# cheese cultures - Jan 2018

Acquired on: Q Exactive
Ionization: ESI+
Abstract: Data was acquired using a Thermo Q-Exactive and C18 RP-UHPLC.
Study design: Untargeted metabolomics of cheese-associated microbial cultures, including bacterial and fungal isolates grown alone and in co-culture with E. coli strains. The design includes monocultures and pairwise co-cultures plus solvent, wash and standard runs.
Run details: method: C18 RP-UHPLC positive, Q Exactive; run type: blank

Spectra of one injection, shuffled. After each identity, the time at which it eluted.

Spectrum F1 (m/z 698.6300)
57.070,74 [C4H9+]  69.070,25 [C5H9+]  71.086,100 [C5H11+]  81.070,43 [C6H9+]  85.101,47 [C6H13+]  95.085,53 [C7H11+]  97.101,27 [C7H13+]  99.080,51 [C6H11O+]  109.101,30 [C8H13+]  397.330,25 [C24H45O4+]  411.347,55 [C25H47O4+]  425.364,60 [C26H49O4+]  439.378,23 [C27H51O4+]  565.522,35 [C39H67NO+•]
Interpretation: The ion is C42H84NO6+. Likely class: Glycerolipids. RT = 4.47 min

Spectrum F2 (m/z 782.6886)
57.070,56 [C4H9+]  67.055,26 [C5H7+]  69.070,44 [C5H9+]  71.086,52 [C5H11+]  81.070,63 [C6H9+]  83.086,49 [C6H11+]  85.101,40 [C6H13+]  88.076,61  95.085,100 [C7H11+]  97.101,32 [C7H13+]  109.101,53 [C8H13+]  313.272,33 [C19H37O3+]  339.287,31  577.517,55 [C37H69O4+]
Interpretation: The ion is C47H92NO7+. Likely class: Glycerolipids. RT = 10.77 min

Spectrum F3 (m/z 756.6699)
57.070,68 [C4H9+]  67.054,36 [C5H7+]  69.070,42 [C5H9+]  71.086,81 [C5H11+]  81.070,41 [C6H9+]  83.086,52 [C6H11+]  85.101,49 [C6H13+]  88.076,30  95.086,74 [C7H11+]  109.101,51 [C8H13+]  153.127,46 [C10H17O+]  313.273,81 [C19H37O3+]  465.393,50  551.501,100 [C35H67O4+]
Interpretation: The ion is C45H90NO7+. Likely class: Glycerolipids. RT = 10.76 min

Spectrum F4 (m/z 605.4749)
57.070,30 [C4H9+]  71.049,12 [C4H7O+]  71.086,26 [C5H11+]  81.070,22 [C6H9+]  83.086,20 [C6H11+]  85.101,21 [C6H13+]  95.085,40 [C7H11+]  109.101,10 [C8H13+]  327.250,16 [C17H36NaO4+]  349.235,23 [C19H34NaO4+]  355.285,8 [C21H39O4+]  495.443,11 [C31H59O4+]  517.421,9 [C31H58NaO4+ loss of C4H8O2]  605.473,100 [C35H66NaO6+ (precursor)]
Interpretation: C35H66NaO6+; most likely C35H66O6 as [M+Na]+. No structure assigned. Likely class: Glycerolipids. RT = 4.66 min

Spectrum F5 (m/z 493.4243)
57.070,46 [C4H9+]  67.054,38 [C5H7+]  69.070,44 [C5H9+]  71.086,59 [C5H11+]  81.070,80 [C6H9+]  83.086,41 [C6H11+]  85.101,43 [C6H13+]  95.085,100 [C7H11+]  97.101,22 [C7H13+]  109.101,26 [C8H13+]  121.101,24 [C9H13+]  135.117,26 [C10H15+]  155.143,26 [C10H19O+]  493.427,78 [C31H57O4+ (precursor)]
Interpretation: Tentative composition C31H57O4+. RT = 2.92 min

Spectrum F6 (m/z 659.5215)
57.070,23 [C4H9+]  69.070,20 [C5H9+]  71.049,44 [C4H7O+]  71.086,23 [C5H11+]  81.070,25 [C6H9+]  83.086,18 [C6H11+]  95.085,37 [C7H11+]  97.101,16 [C7H13+]  109.101,20 [C8H13+]  355.284,36 [C21H39O4+]  377.266,25 [C21H38NaO4+]  431.314,15 [C25H44NaO4+]  549.488,15  659.522,100 [C39H72NaO6+ (precursor)]
Interpretation: The ion is C39H72NaO6+. Likely class: Glycerolipids. RT = 2.98 min

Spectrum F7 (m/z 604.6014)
69.070,6 [C5H9+]  81.070,9 [C6H9+]  82.065,8 [C5H8N+]  87.044,6 [C4H7O2+]  95.085,9 [C7H11+]  177.127,8 [C12H17O+]  207.101,4  224.237,10 [C15H30N+]  236.237,100 [C16H30N+]  237.241,11  250.252,15 [C17H32N+]  252.267,4  254.248,10 [C16H32NO+]  264.268,47 [C18H34N+]
Interpretation: Level 3: Cer 40:1;O2 | C40H79NO3 | [M+H-H2O]+. Sum composition; the individual chains are not resolved. RT = 2.70 min

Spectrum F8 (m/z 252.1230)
57.070,6 [C4H9+]  81.070,6 [C6H9+]  83.076,3  107.085,3  109.101,6 [C8H13+]  111.081,3 [C7H11O+]  125.096,4 [C8H13O+]  196.060,84 [C9H10NO4+ loss of C4H8]  224.092,63 [C11H14NO4+ loss of C2H4]  252.123,100 [C13H18NO4+ (precursor)]
Interpretation: The ion is C13H18NO4+. Likely class: Pyridines and derivatives. RT = 10.53 min

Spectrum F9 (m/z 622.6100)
66.972,6  79.076,6  83.969,6  216.211,7  224.236,9 [C15H30N+]  236.237,100 [C16H30N+]  250.253,12 [C17H32N+]  254.248,8 [C16H32NO+]  264.270,47 [C18H34N+]  324.105,9  438.071,7  543.157,7  605.227,8
Interpretation: C40H80NO3+; most likely C40H79NO3 as [M+H]+. No structure assigned. Likely class: Sphingolipids. RT = 5.29 min

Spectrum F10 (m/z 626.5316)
57.070,26 [C4H9+]  67.054,20 [C5H7+]  71.049,44 [C4H7O+]  71.086,26 [C5H11+]  81.070,20 [C6H9+]  83.086,13 [C6H11+]  85.101,23 [C6H13+]  95.085,31 [C7H11+]  97.101,12 [C7H13+]  109.101,26 [C8H13+]  327.253,100 [C19H35O4+]  353.269,12 [C21H37O4+]  409.331,41 [C25H45O4+]  521.455,32 [C33H61O4+]
Interpretation: C37H72NO6+; most likely C37H68O6 as [M+NH4]+. No structure assigned. Likely class: Glycerolipids. RT = 4.68 min

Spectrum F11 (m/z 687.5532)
57.070,30 [C4H9+]  69.070,21 [C5H9+]  71.049,50 [C4H7O+]  71.086,28 [C5H11+]  81.070,30 [C6H9+]  83.086,26 [C6H11+]  85.101,19 [C6H13+]  95.085,43 [C7H11+]  109.101,23 [C8H13+]  383.315,36  405.297,29 [C23H42NaO4+]  409.331,21  431.312,18 [C25H44NaO4+]  687.553,100 [C41H76NaO6+ (precursor)]
Interpretation: The ion is C41H76NaO6+. Likely class: Glycerolipids. RT = 4.40 min

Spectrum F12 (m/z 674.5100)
59.050,58 [C3H7O+]  70.936,6  71.086,6 [C5H11+]  89.015,7  97.891,7  117.091,16 [C6H13O2+]  157.815,7  184.073,100 [C5H15NO4P+]  265.195,7 [C20H25+]  515.233,9  608.509,8  633.510,8
Interpretation: The ion is best explained as C37H73NO7P+. RT = 2.57 min

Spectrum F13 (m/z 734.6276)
57.070,86 [C4H9+]  67.054,44 [C5H7+]  69.070,35 [C5H9+]  71.086,100 [C5H11+]  81.070,88 [C6H9+]  83.086,38 [C6H11+]  85.101,41 [C6H13+]  95.085,93 [C7H11+]  99.080,41 [C6H11O+]  109.101,56 [C8H13+]  433.331,33 [C27H45O4+]  435.348,34 [C27H47O4+]  437.363,39 [C27H49O4+]  439.378,41 [C27H51O4+]
Interpretation: [M+NH4]+ of TG 42:3, C45H80O6 (rule-based lipid annotation). Only the total of carbons and double bonds is known. RT = 4.71 min

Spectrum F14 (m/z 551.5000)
57.070,100 [C4H9+]  67.055,32 [C5H7+]  69.070,28 [C5H9+]  71.086,99 [C5H11+]  81.070,55 [C6H9+]  83.086,27 [C6H11+]  85.101,49 [C6H13+]  95.086,82 [C7H11+]  97.101,11 [C7H13+]  109.101,46 [C8H13+]  123.117,7 [C9H15+]  137.133,10 [C10H17+]  239.238,9 [C16H31O+]  551.498,67 [C35H67O4+ (precursor)]
Interpretation: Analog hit: DG 34:1 | [M+H-H2O]+ | delta -26.0157 | -C2H2. That gives C35H67O4+. Treat the relationship as a lead only. RT = 5.94 min

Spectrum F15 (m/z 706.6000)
57.070,28 [C4H9+]  67.055,46 [C5H7+]  69.070,35 [C5H9+]  71.049,62 [C4H7O+]  71.086,52 [C5H11+]  81.070,73 [C6H9+]  83.086,36 [C6H11+]  95.085,82 [C7H11+]  99.080,30 [C6H11O+]  109.101,45 [C8H13+]  121.101,33 [C9H13+]  407.315,100 [C23H44NaO4+]  409.331,99  411.346,45
Interpretation: The ion is C41H81NNaO6+. This ion alone may not settle the call. RT = 3.28 min

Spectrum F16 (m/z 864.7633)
57.070,60 [C4H9+]  67.055,50 [C5H7+]  69.070,56 [C5H9+]  71.086,63 [C5H11+]  81.070,64 [C6H9+]  83.086,52 [C6H11+]  85.101,36 [C6H13+]  95.085,100 [C7H11+]  97.101,40 [C7H13+]  109.101,39 [C8H13+]  121.101,32 [C9H13+]  123.117,30 [C9H15+]  549.488,65 [C35H65O4+]  565.483,47 [C35H65O5+]
Interpretation: The ion is C53H102NO7+. Likely class: Glycerolipids. RT = 5.38 min

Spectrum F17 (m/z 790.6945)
57.070,54 [C4H9+]  67.055,63 [C5H7+]  69.070,52 [C5H9+]  71.086,64 [C5H11+]  81.070,93 [C6H9+]  83.086,53 [C6H11+]  85.101,36 [C6H13+]  93.070,45 [C7H9+]  95.086,100 [C7H11+]  109.101,57 [C8H13+]  121.101,51 [C9H13+]  135.117,59 [C10H15+]  491.410,57 [C31H55O4+]  493.423,42 [C31H57O4+]
Interpretation: C49H92NO6+; most likely C49H88O6 as [M+NH4]+. No structure assigned. Likely class: Glycerolipids. RT = 11.17 min

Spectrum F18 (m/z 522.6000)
57.070,17 [C4H9+]  64.978,6  67.055,4  71.086,8 [C5H11+]  81.070,4  83.055,3  83.086,4 [C6H11+]  85.101,5 [C6H13+]  95.086,9  165.812,4  298.347,4 [C20H44N+]  522.597,100 [C36H76N+ (precursor)]
Interpretation: C36H76N+; most likely C36H75N as [M+H]+. No structure assigned. Likely class: Organonitrogen compounds. RT = 4.62 min

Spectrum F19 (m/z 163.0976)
82.065,3 [C5H8N+ loss of C3H3N3]  100.039,2  104.923,2  105.033,28  113.964,8  121.076,8 [C7H9N2+ loss of CH2N2]  122.071,33 [C6H8N3+ loss of C2H3N]  123.067,2 [C5H7N4+ loss of C3H4]  123.079,3  135.092,3  136.087,7 [C7H10N3+ loss of HCN]  140.082,3  146.072,4 [C8H8N3+ loss of NH3]  163.098,100 [C8H11N4+ (precursor)]
Interpretation: The ion is C8H11N4+. RT = 10.91 min

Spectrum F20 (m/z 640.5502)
57.070,15 [C4H9+]  71.049,33 [C4H7O+]  81.070,22 [C6H9+]  83.085,15 [C6H11+]  85.101,13 [C6H13+]  95.085,23 [C7H11+]  109.101,13 [C8H13+]  121.101,17 [C9H13+]  145.086,39 [C7H13O3+]  205.195,13 [C15H25+]  313.273,13 [C19H37O3+]  367.284,26 [C22H39O4+]  383.315,100 [C23H43O4+]  384.319,13
Interpretation: Tentative composition C38H74NO6+. RT = 2.70 min

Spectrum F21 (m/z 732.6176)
67.055,47 [C5H7+]  69.070,38 [C5H9+]  71.086,82 [C5H11+]  81.070,71 [C6H9+]  83.086,29 [C6H11+]  93.070,42 [C7H9+]  95.085,62 [C7H11+]  99.080,74 [C6H11O+]  109.101,44 [C8H13+]  121.101,44 [C9H13+]  135.117,36 [C10H15+]  261.221,35 [C18H29O+]  433.331,75 [C27H45O4+]  437.362,100 [C27H49O4+]
Interpretation: Level 3: TG 42:4 | C45H78O6 | [M+NH4]+. Sum composition; the individual chains are not resolved. RT = 3.25 min

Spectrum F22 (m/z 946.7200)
236.238,13 [C16H30N+]  250.253,9 [C17H32N+]  252.269,4 [C17H34N+]  264.268,100 [C18H34N+]  265.271,7  282.278,12 [C18H36NO+]  604.603,9 [C40H78NO2+]
Interpretation: C52H100NO13+; most likely C52H99NO13 as [M+H]+. No structure assigned. Likely class: Sphingolipids. RT = 2.88 min

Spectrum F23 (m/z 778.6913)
57.070,33 [C4H9+]  67.054,36 [C5H7+]  69.070,30 [C5H9+]  71.086,31 [C5H11+]  81.070,60 [C6H9+]  83.086,40 [C6H11+]  89.060,29  93.070,14 [C7H9+]  95.085,68 [C7H11+]  109.101,31 [C8H13+]  309.279,100 [C20H37O2+]  310.280,22  479.410,37 [C30H55O4+]  481.426,15 [C30H57O4+]
Interpretation: C48H92NO6+; most likely C48H88O6 as [M+NH4]+. No structure assigned. Likely class: Glycerolipids. RT = 4.80 min

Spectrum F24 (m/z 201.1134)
74.097,4  119.061,3 [C7H7N2+ loss of C4H6N2]  159.092,4 [C10H11N2+ loss of CH2N2]  159.157,4  160.087,9 [C9H10N3+ loss of C2H3N]  161.070,3  161.082,6 [C8H9N4+ loss of C3H4]  161.095,12 [C9H11N3+•]  175.097,3 [C9H11N4+ loss of C2H2]  178.004,3  182.117,8  183.113,3  184.087,3 [C11H10N3+ loss of NH3]  201.114,100 [C11H13N4+ (precursor)]
Interpretation: The ion is C11H13N4+. RT = 11.06 min

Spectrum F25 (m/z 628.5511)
57.070,40 [C4H9+]  69.070,12 [C5H9+]  71.049,49 [C4H7O+]  71.086,35 [C5H11+]  81.070,23 [C6H9+]  83.086,13 [C6H11+]  85.101,22 [C6H13+]  95.085,35 [C7H11+]  109.101,20 [C8H13+]  123.117,11 [C9H15+]  211.206,13 [C14H27O+]  355.284,100 [C21H39O4+]  383.315,64 [C23H43O4+]  523.471,33 [C33H63O4+]
Interpretation: C37H74NO6+; most likely C37H70O6 as [M+NH4]+. No structure assigned. Likely class: Glycerolipids. RT = 2.93 min

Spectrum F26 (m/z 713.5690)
57.070,21 [C4H9+]  67.054,31 [C5H7+]  69.070,34 [C5H9+]  71.049,53 [C4H7O+]  71.086,23 [C5H11+]  81.070,43 [C6H9+]  83.086,31 [C6H11+]  95.085,48 [C7H11+]  97.101,23 [C7H13+]  109.101,30 [C8H13+]  121.101,20 [C9H13+]  409.331,37  431.313,38  713.568,100 [C43H78NaO6+ (precursor)]
Interpretation: The ion is C43H78NaO6+. Likely class: Glycerolipids. RT = 4.49 min

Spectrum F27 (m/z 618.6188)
82.065,4 [C5H8N+]  226.954,3  250.254,6 [C17H32N+]  252.269,12 [C17H34N+]  264.268,100 [C18H34N+]  265.273,11  282.278,6 [C18H36NO+]
Interpretation: Fragments are those of a ceramide. Mass fits Cer 18:1;O2/23:0, C41H81NO3, as [M+H-H2O]+. Double-bond positions are not determined. RT = 3.85 min

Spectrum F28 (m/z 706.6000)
57.070,70 [C4H9+]  67.055,54 [C5H7+]  71.086,52 [C5H11+]  73.029,49 [C3H5O2+]  81.070,87 [C6H9+]  83.086,35 [C6H11+]  85.101,34 [C6H13+]  93.070,31 [C7H9+]  95.086,78 [C7H11+]  97.101,28 [C7H13+]  107.086,29 [C8H11+]  109.101,53 [C8H13+]  409.331,100 [C25H45O4+]  463.378,28 [C29H51O4+]
Interpretation: Level 3: TG 40:3 | C43H76O6 | [M+NH4]+. Sum composition; the individual chains are not resolved. RT = 2.77 min

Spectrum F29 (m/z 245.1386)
55.055,10 [C4H7+]  83.049,27 [C5H7O+]  84.960,12  97.101,23 [C7H13+]  101.060,52 [C5H9O2+]  111.044,100 [C6H7O2+]  125.096,27 [C8H13O+]  129.055,36 [C6H9O3+]  169.087,8  187.097,15 [C9H15O4+ loss of C3H6O]  189.112,25 [C9H17O4+ loss of C3H4O]  240.911,8  241.071,8  245.138,78 [C12H21O5+ (precursor)]
Interpretation: The ion is C12H21O5+. RT = 2.13 min

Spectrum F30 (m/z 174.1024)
57.070,3 [C4H9+]  59.049,11  93.045,3 [C5H5N2+ loss of C5H7N]  118.065,6 [C8H8N+ loss of C2H4N2]  118.968,5  132.081,39 [C9H10N+ loss of CH2N2]  132.987,5  133.076,6 [C8H9N2+ loss of C2H3N]  134.071,6 [C7H8N3+ loss of C3H4]  134.082,3  144.080,5  158.071,7 [C9H8N3+ loss of CH4]  159.104,5  174.103,100 [C10H12N3+ (precursor)]
Interpretation: The ion is C10H12N3+. RT = 3.94 min

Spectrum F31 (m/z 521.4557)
55.055,25 [C4H7+]  57.070,69 [C4H9+]  67.055,55 [C5H7+]  69.070,45 [C5H9+]  71.086,43 [C5H11+]  81.070,78 [C6H9+]  83.086,41 [C6H11+]  85.101,29 [C6H13+]  95.085,100 [C7H11+]  97.101,45 [C7H13+]  109.101,59 [C8H13+]  121.101,14 [C9H13+]  184.073,15 [C9H12O4+•]  521.456,70 [C33H61O4+ (precursor)]
Interpretation: C33H61O4+; most likely C33H62O5 as [M+H-H2O]+. No structure assigned. RT = 2.65 min
